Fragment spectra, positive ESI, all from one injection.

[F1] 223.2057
55.0186  16 C3H3O+
55.0541  10 C4H7+
62.0176  16
69.0338  28 C4H5O+
69.0708  24 C5H9+
83.0491  19 C5H7O+
83.0851  10 C6H11+
95.0844  13
97.0635  12
111.0842  12
125.0963  28 C8H13O+ (loss of C7H14)
153.1283  20 C10H17O+ (loss of C5H10)
181.1589  11 C12H21O+ (loss of C3H6)
223.2062  100 C15H27O+ (precursor)
ID: Composition C15H27O+; not identified further. (p = 0.98). Elutes at 0.4 min.
Ranked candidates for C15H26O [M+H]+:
- Valeranone, CC(C)C1CCC2(C)CCCC(=O)C2(C)C1: 10%
- Bisabolol, CC(C)=CCCC(C)(O)C1CC=C(C)CC1: 8%
- CC(C)C1CCC2(C)C(=O)CCCC2(C)C1: 7%
- something else: 75%

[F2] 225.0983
81.0443  67 C4H5N2+
82.0525  95
83.0597  30 C4H7N2+
93.0449  33 C5H5N2+
110.0719  100 C5H8N3+
122.0720  29 C6H8N3+
152.0816  37 C7H10N3O+ (loss of C2H3NO2)
166.0617  18 C7H8N3O2+ (loss of C2H5NO)
167.0924  45 C7H11N4O+ (loss of C2H2O2)
179.0923  36 C8H11N4O+ (loss of CH2O2)
195.0879  36 C8H11N4O2+ (loss of CH2O)
197.1022  25
207.0864  46
225.0982  57 C9H13N4O3+ (precursor)
ID: Composition C9H13N4O3+; not identified further. Class: Carboxylic acids and derivatives. (p = 0.99). Elutes at 1.2 min.

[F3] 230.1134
70.0646  100 C4H8N+
71.0683  5
84.0434  5
84.0804  13 C5H10N+
85.0399  5 C3H5N2O+
114.0669  21 C4H8N3O+
116.0711  9 C5H10NO2+
139.0872  7 C7H11N2O+ (loss of C2H5NO3)
141.0665  7 C6H9N2O2+ (loss of C3H7NO2)
166.0995  7
167.1186  6
169.0977  12 C8H13N2O2+ (loss of CH3NO2)
195.1123  7
213.1220  8
ID: Likely formula C9H15N3O4 ([M+H]+, ion C9H16N3O4+). (p = 0.97). Elutes at 1.3 min.

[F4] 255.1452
56.0492  7
72.0798  4
81.0441  2
83.0601  18 C4H7N2+
93.0449  11 C5H5N2+
110.0718  100 C5H8N3+
111.0754  5
138.0677  3
140.0686  3
156.0768  5 C6H10N3O2+ (loss of C5H9NO)
164.1221  3
209.1389  3 C10H17N4O+ (loss of CH2O2)
255.1437  2 C11H19N4O3+ (precursor)
ID: Formula C11H18N4O3, ion [M+H]+. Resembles histidyl-dl-valine (CC(C)C(NC(=O)C(N)Cc1c[nH]cn1)C(=O)O) but not peak for peak; possibly an isomer. Elutes at 1.3 min.

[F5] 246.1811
55.0542  3
56.0489  9 C3H6N+
70.0645  100 C4H8N+
71.0686  7
72.0798  5
84.0442  2
84.0805  99 C5H10N+
85.0851  2
101.1072  2
102.0550  3
118.0861  2
129.1022  10 C6H13N2O+
130.0873  5 C6H12NO2+
147.1142  4
ID: Composition C11H24N3O3+; not identified further. (p = 0.98). Elutes at 1.4 min.

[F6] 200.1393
55.0539  7 C4H7+
60.0439  7 C2H6NO+
84.0801  76 C5H10N+
99.0554  100 C4H7N2O+
100.0583  6
110.0730  7
112.0770  8
113.0340  9 C4H5N2O2+ (loss of C5H13N)
127.0505  41 C5H7N2O2+ (loss of C4H11N)
138.0903  9
155.1178  32 C8H15N2O+ (loss of CH3NO)
183.1136  94 C9H15N2O2+ (loss of NH3)
184.1159  9
200.1401  9 C9H18N3O2+ (precursor)
ID: Composition C9H18N3O2+; not identified further. Class: Carboxylic acids and derivatives. (p = 0.99). Elutes at 1.4 min.
Ranked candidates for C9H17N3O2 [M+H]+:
- 3-(4-aminobutyl)-6-methylpiperazine-2,5-dione, CC1NC(=O)C(CCCCN)NC1=O: 27%
- something else: 73%

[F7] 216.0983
56.0496  18 C3H6N+
57.0335  23 C3H5O+
60.0449  35 C2H6NO+
70.0647  100 C4H8N+
84.0435  56 C4H6NO+
84.0801  48 C5H10N+
85.0391  61 C3H5N2O+
125.0356  21 C5H5N2O2+ (loss of C3H9NO2)
126.0557  62 C6H8NO2+ (loss of C2H6N2O2)
129.0708  16
171.0760  43 C7H11N2O3+ (loss of CH3NO)
181.0611  24 C8H9N2O3+ (loss of H2O + NH3)
199.0733  36
199.1096  16
ID: Composition C8H14N3O4+; not identified further. (p = 0.99). Elutes at 1.4 min.

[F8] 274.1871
60.0556  10
70.0645  100 C4H8N+
71.0682  4
72.0792  3
98.0593  4
112.0871  8 C5H10N3+
115.0868  3
158.0939  3
175.1188  26 C6H15N4O2+ (loss of C5H9NO)
198.1123  5
211.1557  4 C10H19N4O+ (loss of CH5NO2)
215.1389  10 C10H19N2O3+ (loss of CH5N3)
257.1609  12 C11H21N4O3+ (loss of NH3)
274.1884  13 C11H24N5O3+ (precursor)
ID: Likely formula C11H23N5O3 ([M+H]+, ion C11H24N5O3+). (p = 0.98). Elutes at 1.4 min.
Ranked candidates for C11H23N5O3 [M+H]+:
- Arg-Val, CC(C)C(NC(=O)C(N)CCCNC(=N)N)C(=O)O: 20%
- something else: 80%

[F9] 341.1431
70.0643  19 C4H8N+
97.0289  7 C5H5O2+
110.0737  10
118.0860  8 C5H12NO2+
169.0587  9 C5H10N2NaO3+
175.1220  6
179.0425  44 C6H8N2NaO3+
205.0605  7 C10H9N2O3+
208.0726  6 C9H10N3O3+
222.0865  41
240.0954  100 C8H15N3NaO4+
241.0953  13 C11H15NO5+•
244.1638  14
341.1471  18 C12H22N4NaO6+ (precursor)
ID: Likely formula C12H22N4O6 ([M+Na]+, ion C12H22N4NaO6+). (p = 0.93). Elutes at 1.4 min.
Ranked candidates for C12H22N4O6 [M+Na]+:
- Ala-Gln-Thr, CC(N)C(=O)NC(CCC(N)=O)C(=O)NC(C(=O)O)C(C)O: 26%
- something else: 74%

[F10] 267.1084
56.0490  3
83.0602  7 C4H7N2+
84.0439  24 C4H6NO+
93.0446  5 C5H5N2+
95.0601  5 C5H7N2+
110.0715  100 C5H8N3+
156.0770  80 C6H10N3O2+
157.0812  3
166.0621  15 C7H8N3O2+
176.0824  16 C9H10N3O+ (loss of C2H5NO3)
204.0766  5 C10H10N3O2+ (loss of CH5NO2)
221.1035  49 C10H13N4O2+ (loss of CH2O2)
249.0984  20 C11H13N4O3+ (loss of H2O)
267.1089  11 C11H15N4O4+ (precursor)
ID: Composition C11H15N4O4+; not identified further. (p = 1.00). Elutes at 1.4 min.

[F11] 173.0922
56.0497  15 C3H6N+
69.0690  13 C5H9+
70.0647  73 C4H8N+
71.0681  8
84.0439  23 C4H6NO+ (loss of C3H7NO2)
84.0805  100 C5H10N+ (loss of C2H3NO3)
86.0956  10 C5H12N+ (loss of C2HNO3)
102.0546  6 C4H8NO2+ (loss of C3H5NO)
114.0550  10 C5H8NO2+ (loss of C2H5NO)
116.0713  95 C5H10NO2+ (loss of C2H3NO)
117.0741  6
127.0857  10
129.1022  10 C6H13N2O+ (loss of CO2)
173.0928  5 C7H13N2O3+ (precursor)
ID: Composition C7H13N2O3+; not identified further. Class: Carboxylic acids and derivatives. (p = 1.00). Elutes at 1.4 min.

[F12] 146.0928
45.0322  6
56.0488  4 C3H6N+ (loss of C2H6N2O2)
60.0550  17
69.0335  14 C4H5O+ (loss of CH7N3O)
77.0041  5
84.0805  35
86.0595  100 C4H8NO+ (loss of CH4N2O)
86.0952  4
87.0433  72 C4H7O2+ (loss of CH5N3)
104.0707  10 C4H10NO2+ (loss of CH2N2)
111.0570  10
128.0347  4
128.0806  8
146.0931  27 C5H12N3O2+ (precursor)
ID: Likely formula C5H11N3O2 ([M+H]+, ion C5H12N3O2+). (p = 0.97). Elutes at 1.5 min.
Ranked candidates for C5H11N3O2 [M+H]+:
- 4-guanidinobutanoic acid, NC(N)=NCCCC(=O)O: 45%
- 4-(hydrazinylmethylideneamino)butanoic acid, NN=CNCCCC(=O)O: 17%
- something else: 38%

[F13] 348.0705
72.0802  6 C4H10N+
84.0441  11 C4H6NO+
84.0805  6 C5H10N+
97.0289  13 C5H5O2+
102.0554  15 C4H8NO2+
118.0876  4
119.0356  13 C5H3N4+
130.0505  4
136.0621  100 C5H6N5+
137.0638  4
148.0605  5 C5H10NO4+
155.0819  3
173.0921  5 C7H13N2O3+
213.0865  4
ID: [M+H]+ of C10H14N5O7P: adenosine 5'-monophosphate, Nc1ncnc2c1ncn2C1OC(COP(=O)(O)O)C(O)C1O, or an isomer much like it. (p = 0.92). Elutes at 1.5 min.
Ranked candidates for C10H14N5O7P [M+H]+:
- adenosine 5'-monophosphate, Nc1ncnc2c1ncn2C1OC(COP(=O)(O)O)C(O)C1O: 42%
- 2'-Adenylic acid, Nc1ncnc2c1ncn2C1OC(CO)C(O)C1OP(=O)(O)O: 12%
- Alpha-adenosine monophosphate, Nc1ncnc2ncn(C3OC(COP(=O)(O)O)C(O)C3O)c12: 5%
- 7-(5-O-phosphono-ribofuranosyl)-7H-purin-2-amine, N=c1nc2ncn(C3OC(COP(=O)(O)O)C(O)C3O)c2c[nH]1: 4%
- Nc1ncnc2c1ncn2C1OC(CO)C2OP(O)(O)(O)OC21: 3%
- something else: 34%

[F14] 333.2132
56.0492  3
60.0436  6 C2H6NO+
70.0648  6 C4H8N+
72.0805  11 C4H10N+
84.0444  5 C4H6NO+
84.0803  73 C5H10N+
85.0842  5
118.0864  7 C5H12NO2+
129.1026  100 C6H13N2O+
130.1046  4
171.1136  3
199.1062  4
216.1344  9 C9H18N3O3+
234.1452  5 C9H20N3O4+ (loss of C5H9NO)
ID: Likely formula C14H28N4O5 ([M+H]+, ion C14H29N4O5+). (p = 0.98). Elutes at 1.5 min.
Ranked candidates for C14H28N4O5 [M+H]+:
- Ser-Lys-Val, CC(C)C(NC(=O)C(CCCCN)NC(=O)C(N)CO)C(=O)O: 44%
- something else: 56%

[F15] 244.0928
70.0643  82 C4H8N+
72.0800  18 C4H10N+
84.0440  100 C4H6NO+
84.0805  36 C5H10N+
88.0384  16
97.0399  25 C4H5N2O+
111.0573  14
112.0509  29 C4H6N3O+
129.1039  17
139.0508  72 C6H7N2O2+
157.0620  15 C6H9N2O3+ (loss of C3H5NO2)
167.0454  78 C7H7N2O3+ (loss of C2H7NO2)
181.0627  21
209.0564  85 C9H9N2O4+ (loss of H2O + NH3)
ID: Composition C9H14N3O5+; not identified further. (p = 1.00). Elutes at 1.5 min.

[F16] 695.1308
97.0287  10 C5H5O2+
119.0361  2
136.0620  100 C5H6N5+
137.0653  7
348.0703  34
349.0736  5
ID: Composition C20H29N10O14P2+; not identified further. Class: Purine nucleotides. (p = 0.99). Elutes at 1.5 min.
Ranked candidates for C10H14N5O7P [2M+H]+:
- adenosine 5'-monophosphate, Nc1ncnc2c1ncn2C1OC(COP(=O)(O)O)C(O)C1O: 30%
- something else: 70%

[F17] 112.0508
52.0171  3
67.0290  4 C3H3N2+ (loss of CH3NO)
68.9966  2
69.0445  10 C3H5N2+ (loss of HNCO)
69.9984  2
70.0288  14 C3H4NO+ (loss of CH2N2)
71.0236  1
82.0525  2
84.0423  2
84.0551  2
94.0406  11 C4H4N3+ (loss of H2O)
95.0245  55 C4H3N2O+ (loss of NH3)
96.0084  11
112.0509  100 C4H6N3O+ (precursor)
ID: Composition C4H6N3O+; not identified further. (p = 1.00). Elutes at 1.6 min.

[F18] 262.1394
55.0537  10 C4H7+
60.0437  2
72.0802  73 C4H10N+
73.0834  4
106.0502  5 C3H8NO3+
129.1025  100 C6H13N2O+
130.1058  4
157.0973  7 C7H13N2O2+
ID: Likely formula C10H19N3O5 ([M+H]+, ion C10H20N3O5+). (p = 0.99). Elutes at 1.6 min.
Ranked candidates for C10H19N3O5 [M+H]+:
- Gly-Val-Ser, CC(C)C(NC(=O)CN)C(=O)NC(CO)C(=O)O: 23%
- Val-Gly-Ser, CC(C)C(N)C(=O)NCC(=O)NC(CO)C(=O)O: 6%
- something else: 71%

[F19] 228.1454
56.0495  4
70.0646  11 C4H8N+
95.0243  4
98.0607  10 C5H8NO+
99.0552  8 C4H7N2O+
104.0535  9
112.0511  28 C4H6N3O+
133.0326  4
141.1025  34 C7H13N2O+ (loss of C2H5N3O)
150.0589  5
169.0975  100 C8H13N2O2+ (loss of CH5N3)
170.1008  5
211.1189  5 C9H15N4O2+ (loss of NH3)
228.1460  19 C9H18N5O2+ (precursor)
ID: Likely formula C9H17N5O2 ([M+H]+, ion C9H18N5O2+). (p = 0.98). Elutes at 1.6 min.

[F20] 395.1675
83.0594  12
84.0439  29 C4H6NO+
95.0604  6 C5H7N2+
110.0715  100 C5H8N3+
130.0505  9
147.0770  18 C5H11N2O3+
148.0869  13 C8H10N3+
166.0618  11 C7H8N3O2+
176.0820  26 C9H10N3O+
221.1029  85
222.1049  7
249.0981  59 C11H13N4O3+
250.0993  5
395.1659  5 C16H23N6O6+ (precursor)
ID: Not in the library, but it fragments like Thyrotropin releasing hormone (N=C(O)C1CCCN1C(=O)C(Cc1cnc[nH]1)N=C(O)C1CCC(O)=N1) offset by +31.9898 = +O2. Likely C16H22N6O6, observed as [M+H]+. The link is tentative. Elutes at 1.6 min.

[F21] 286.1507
70.0646  100 C4H8N+
84.0441  67 C4H6NO+
98.0598  14 C5H8NO+
110.0716  9 C5H8N3+
112.0866  11 C5H10N3+
116.0710  47 C5H10NO2+
154.0611  11 C6H8N3O2+
158.0929  19 C6H12N3O2+
175.1191  23 C6H15N4O2+
181.0974  40 C9H13N2O2+
209.0917  36 C10H13N2O3+ (loss of CH7N3O)
227.1025  79 C10H15N2O4+ (loss of CH5N3)
269.1248  12 C11H17N4O4+ (loss of NH3)
286.1506  67 C11H20N5O4+ (precursor)
ID: Likely formula C11H19N5O4 ([M+H]+, ion C11H20N5O4+). (p = 0.90). Elutes at 1.6 min.
Ranked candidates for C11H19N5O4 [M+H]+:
- NC(N)=NCCCC(NC(=O)C1CCC(=O)N1)C(=O)O: 16%
- something else: 84%

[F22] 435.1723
60.0436  46 C2H6NO+
72.0801  23 C4H10N+
84.0439  100 C4H6NO+
84.0808  14 C5H10N+
102.0550  50 C4H8NO2+
129.1029  15 C6H13N2O+
130.0500  19 C5H8NO3+
131.0819  67 C5H11N2O2+
148.0615  24 C5H10NO4+
157.0972  17 C7H13N2O2+
159.0775  61 C6H11N2O3+
201.0873  18 C8H13N2O4+
241.0836  18
259.0936  38 C10H15N2O6+
ID: Likely formula C16H26N4O10 ([M+H]+, ion C16H27N4O10+). Class: Polypeptides. (p = 0.97). Elutes at 1.7 min.
Ranked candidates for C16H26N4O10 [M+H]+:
- CC(NC(=O)C(N)CO)C(=O)NC(CCC(=O)O)C(=O)NC(CCC(=O)O)C(=O)O (in silico): 13%
- something else: 87%

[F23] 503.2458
69.0694  10 C5H9+
72.0805  4
84.0440  21 C4H6NO+
86.0959  100 C5H12N+
87.0549  9 C3H7N2O+
87.0990  5
130.0507  6 C5H8NO3+
133.0611  46 C4H9N2O3+
229.1188  13 C10H17N2O4+
241.0817  8 C10H13N2O5+
246.1445  72 C10H20N3O4+
247.1295  8
247.1484  7
258.1087  14 C10H16N3O5+
ID: Composition C20H35N6O9+; not identified further. (p = 1.00). Elutes at 1.7 min.

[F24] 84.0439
48.9726  4
54.0343  5 C3H4N+ (loss of CH2O)
56.0493  66 C3H6N+ (loss of CO)
57.0512  5
65.0011  2
67.0154  45
68.0562  5
84.0445  100 C4H6NO+ (precursor)
ID: Composition C4H6NO+; not identified further. Possibly formed in the source. (p = 0.97). Elutes at 1.7 min.

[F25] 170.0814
65.0379  8 C5H5+
77.0382  12 C6H5+ (loss of C2H7NO3)
80.0492  20 C5H6N+ (loss of C3H6O3)
81.0569  9
94.0661  7 C6H8N+ (loss of C2H4O3)
105.0446  7
106.0655  10 C7H8N+ (loss of CH2O2 + H2O)
110.0721  8
124.0759  14 C7H10NO+ (loss of CH2O2)
134.0605  92 C8H8NO+ (loss of 2 H2O)
141.0424  6
152.0094  8
152.0714  100 C8H10NO2+ (loss of H2O)
153.0743  8
ID: Likely formula C8H11NO3 ([M+H]+, ion C8H12NO3+). (p = 0.99). Elutes at 1.8 min.
Ranked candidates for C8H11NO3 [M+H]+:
- pyridoxine, Cc1ncc(CO)c(CO)c1O: 49%
- 5,6-bis(hydroxymethyl)-2-methylpyridin-3-ol, Cc1nc(CO)c(CO)cc1O: 8%
- 2,5-bis(hydroxymethyl)-4-methylpyridin-3-ol, Cc1c(CO)cnc(CO)c1O: 4%
- 3,5-bis(hydroxymethyl)-6-methyl-1H-pyridin-2-one, Cc1[nH]c(=O)c(CO)cc1CO: 4%
- [4,5-bis(hydroxymethyl)-3-pyridinyl]methanol, OCc1cncc(CO)c1CO: 4%
- something else: 31%

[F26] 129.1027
54.0078  3
55.0544  3
56.0495  4 C3H6N+ (loss of C3H7NO)
70.0641  5
72.0816  14 C4H10N+ (loss of C2H3NO)
84.0438  100 C4H6NO+ (loss of C2H7N)
84.0801  23 C5H10N+ (loss of CH3NO)
85.0264  3
110.0967  3
129.1024  3 C6H13N2O+ (precursor)
ID: Composition C6H13N2O+; not identified further. Possibly formed in the source. (p = 1.00). Elutes at 1.9 min.

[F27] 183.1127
55.0538  7 C4H7+
65.0379  23 C5H5+
77.0381  28 C6H5+
84.0435  15
91.0543  76 C7H7+ (loss of C2H8N2O2)
95.0491  23 C6H7O+ (loss of C3H8N2O)
105.0454  10 C6H5N2+ (loss of C3H10O2)
107.0494  21 C7H7O+ (loss of C2H8N2O)
119.0492  50 C8H7O+ (loss of CH8N2O)
120.0525  7
123.0451  34 C7H7O2+ (loss of C2H8N2)
136.0758  100 C8H10NO+ (loss of CH5NO)
137.0788  15
147.0471  10
ID: Composition C9H15N2O2+; not identified further. Possibly formed in the source. (p = 0.96). Elutes at 1.9 min.

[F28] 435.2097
60.0441  9 C2H6NO+
70.0652  10 C4H8N+
72.0802  100 C4H10N+
84.0440  64 C4H6NO+
86.0969  15 C5H12N+
102.0563  18
120.0671  16
171.0749  8
183.1140  25 C9H15N2O2+
189.0900  14 C10H11N3O+•
201.1248  30
207.0977  26 C7H15N2O5+
229.1184  67 C10H17N2O4+
247.1288  15 C10H19N2O5+
ID: Likely formula C17H30N4O9 ([M+H]+, ion C17H31N4O9+). (p = 0.97). Elutes at 1.9 min.

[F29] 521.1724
70.0282  15 C3H4NO+
84.0440  100 C4H6NO+
102.0559  57 C4H8NO2+
130.0509  16 C5H8NO3+
148.0605  31 C5H10NO4+
149.0237  23 C8H5O3+
154.0513  12
182.0821  16 C9H12NO3+
199.0717  15 C8H11N2O4+
217.0819  44 C8H13N2O5+
241.0829  30 C10H13N2O5+
245.0772  37 C9H13N2O6+
259.0920  63 C10H15N2O6+
277.1027  19 C10H17N2O7+
ID: Likely formula C19H28N4O13 ([M+H]+, ion C19H29N4O13+). Class: Polypeptides. (p = 0.97). Elutes at 2.0 min.
Ranked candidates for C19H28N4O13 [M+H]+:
- NC(CC(=O)O)C(=O)NC(CCC(=O)O)C(=O)NC(CCC(=O)O)C(=O)NC(CCC(=O)O)C(=O)O (in silico): 7%
- NC(CC(=O)NC(CCC(=O)O)C(=O)NC(CCC(=O)O)C(=O)NC(CCC(=O)O)C(=O)O)C(=O)O (in silico): 3%
- something else: 90%

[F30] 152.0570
55.0288  19 C2H3N2+ (loss of C3H3N3O)
56.0127  3
68.0237  2
80.0237  2
81.0089  2
82.0387  5
106.0485  3
110.0353  100 C4H4N3O+ (loss of CH2N2)
135.0308  22 C5H3N4O+ (loss of NH3)
136.0147  46
152.0581  26 C5H6N5O+ (precursor)
ID: Composition C5H6N5O+; not identified further. Class: Imidazopyrimidines. (p = 1.00). Elutes at 2.1 min.

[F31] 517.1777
84.0440  100 C4H6NO+
84.0804  4 C5H10N+
86.0962  4
102.0555  11 C4H8NO2+
130.0504  30 C5H8NO3+
147.0767  5 C5H11N2O3+
148.0608  17 C5H10NO4+
195.0764  5 C9H11N2O3+
213.0867  11 C9H13N2O4+
241.0818  38 C10H13N2O5+
242.0850  4
259.0929  90 C10H15N2O6+
260.0958  9
260.1610  6 C11H22N3O4+
ID: Composition C20H29N4O12+; not identified further. (p = 0.92). Elutes at 2.3 min.

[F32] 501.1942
56.0489  7 C3H6N+
84.0440  100 C4H6NO+
101.0715  49 C4H9N2O+
102.0553  11 C4H8NO2+
129.0676  9
133.0617  11 C4H9N2O3+
181.0619  9 C8H9N2O3+
195.0774  10 C9H11N2O3+
227.0657  15 C9H11N2O5+
241.0824  9
243.1088  9
244.0937  12 C9H14N3O5+
261.1205  9 C9H17N4O5+
369.1425  9
ID: Likely formula C19H28N6O10 ([M+H]+, ion C19H29N6O10+). Class: Polypeptides. (p = 0.97). Elutes at 2.3 min.
Ranked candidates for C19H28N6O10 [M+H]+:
- NC(=O)CCC(NC(=O)C(CCC(=O)O)NC(=O)C1CCC(=O)N1)C(=O)NC(CC(N)=O)C(=O)O (in silico): 22%
- something else: 78%

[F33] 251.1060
56.0491  20 C3H6N+
61.0109  7 C2H5S+
70.0649  17 C4H8N+
72.0808  8 C4H10N+
74.0599  100 C3H8NO+
84.0454  19 C4H6NO+
84.0806  9 C5H10N+
86.0957  12 C5H12N+
104.0547  13
133.0317  11 C5H9O2S+
150.0589  47 C5H12NO2S+
157.0996  5
166.0634  5
190.0538  5 C7H12NO3S+ (loss of C2H7NO)
ID: C9H18N2O4S, [M+H]+: Thr-Met or an isomer (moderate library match). CSCCC(NC(=O)C(N)C(C)O)C(=O)O. Elutes at 2.3 min.

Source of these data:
Source: Pseudomonas aeruginosa
Instrument: timsTOF Pro
Preparation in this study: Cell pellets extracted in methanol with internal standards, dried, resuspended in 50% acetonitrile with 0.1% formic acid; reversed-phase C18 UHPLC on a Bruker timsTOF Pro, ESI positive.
Medium: LB medium
Strain: isolate F2224
Material: bacterial cell pellet
Method: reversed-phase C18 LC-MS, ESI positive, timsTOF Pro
Time: grown to OD600 about 2
Extract: methanol
Project: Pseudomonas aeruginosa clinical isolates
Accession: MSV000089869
